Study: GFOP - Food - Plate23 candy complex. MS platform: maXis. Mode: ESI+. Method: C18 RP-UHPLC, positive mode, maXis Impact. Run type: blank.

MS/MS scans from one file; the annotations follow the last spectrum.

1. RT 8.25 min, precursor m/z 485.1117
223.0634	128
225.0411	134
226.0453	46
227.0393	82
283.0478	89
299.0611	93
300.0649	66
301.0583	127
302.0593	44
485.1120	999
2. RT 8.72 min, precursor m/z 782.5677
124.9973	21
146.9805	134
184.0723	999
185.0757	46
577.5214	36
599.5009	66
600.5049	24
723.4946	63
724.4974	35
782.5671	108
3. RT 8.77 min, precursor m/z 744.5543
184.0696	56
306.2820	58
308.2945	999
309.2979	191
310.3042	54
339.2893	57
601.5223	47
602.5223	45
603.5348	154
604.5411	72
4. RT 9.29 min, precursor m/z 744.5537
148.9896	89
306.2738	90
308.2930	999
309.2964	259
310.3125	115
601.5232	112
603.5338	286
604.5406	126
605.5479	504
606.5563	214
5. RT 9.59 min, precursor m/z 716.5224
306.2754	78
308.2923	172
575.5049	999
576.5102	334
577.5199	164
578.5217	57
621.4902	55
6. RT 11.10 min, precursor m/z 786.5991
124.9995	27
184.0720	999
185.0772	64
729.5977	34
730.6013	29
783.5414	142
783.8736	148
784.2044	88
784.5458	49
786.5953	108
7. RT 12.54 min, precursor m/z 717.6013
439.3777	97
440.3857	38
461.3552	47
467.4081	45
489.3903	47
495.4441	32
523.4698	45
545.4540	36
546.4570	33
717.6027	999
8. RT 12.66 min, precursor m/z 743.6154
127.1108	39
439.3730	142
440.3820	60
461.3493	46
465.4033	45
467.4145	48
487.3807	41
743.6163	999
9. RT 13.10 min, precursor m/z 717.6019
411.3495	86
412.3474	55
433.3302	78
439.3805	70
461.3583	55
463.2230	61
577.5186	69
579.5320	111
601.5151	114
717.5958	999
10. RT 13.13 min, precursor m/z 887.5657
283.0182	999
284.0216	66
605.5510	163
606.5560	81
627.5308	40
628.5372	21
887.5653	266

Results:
1 (485.1117): The ion is C23H21F3N2NaO3S+. This ion alone may not settle the call.
2 (782.5677): The ion is C42H82NNaO8P+. Class: Glycerophospholipids.
Annotated peaks: 782.5671 C42H82NNaO8P+ precursor; 723.4946 C39H73NaO8P+; 146.9805 C2H5NaO4P+
3 (744.5543): The ion is C41H79NO8P+. Class: Glycerophospholipids.
Annotated peaks: 603.5348 C39H71O4+; 602.5223 C35H73NO4P+; 339.2893 C21H39O3+; 308.2945 C20H38NO+
4 (744.5537): The ion is C41H79NO8P+. Class: Glycerophospholipids.
Annotated peaks: 605.5479 C39H73O4+; 604.5406 C35H75NO4P+; 603.5338 C39H71O4+; 308.2930 C20H38NO+
5 (716.5224): phosphatidylethanolamine; PE 34:2; C39H74NO8P; [M+H]+. Sum composition; the individual chains are not resolved.
Annotated peaks: 577.5199 C37H69O4+; 575.5049 C37H67O4+; 308.2923 C20H38NO+
6 (786.5991): Fragments are those of a phosphatidylcholine. Mass fits PC 36:2, C44H84NO8P, as [M+H]+. Sum composition; the individual chains are not resolved.
Annotated peaks: 786.5953 C44H85NO8P+ precursor; 184.0720 C5H15NO4P+
7 (717.6013): Likely formula C43H82O6 ([M+Na]+, ion C43H82NaO6+). Class: Glycerolipids.
Annotated peaks: 717.6027 C43H82NaO6+ precursor; 545.4540 C33H62NaO4+; 489.3903 C29H54NaO4+; 439.3777 C27H51O4+
8 (743.6154): Likely formula C45H84O6 ([M+Na]+, ion C45H84NaO6+). Class: Glycerolipids.
Annotated peaks: 743.6163 C45H84NaO6+ precursor; 465.4033 C31H54NaO+; 439.3730 C25H52NaO4+; 127.1108 C8H15O+
9 (717.6019): Likely formula C43H82O6 ([M+Na]+, ion C43H82NaO6+). Class: Glycerolipids.
Annotated peaks: 717.5958 C43H82NaO6+ precursor; 601.5151 C37H70NaO4+; 577.5186 C37H69O4+; 461.3583 C27H50NaO4+
10 (887.5657): Likely formula C45H85O13P ([M+Na]+, ion C45H85NaO13P+). Class: Glycerophospholipids.
Annotated peaks: 887.5653 C45H85NaO13P+ precursor; 605.5510 C39H73O4+; 283.0182 C6H13NaO9P+
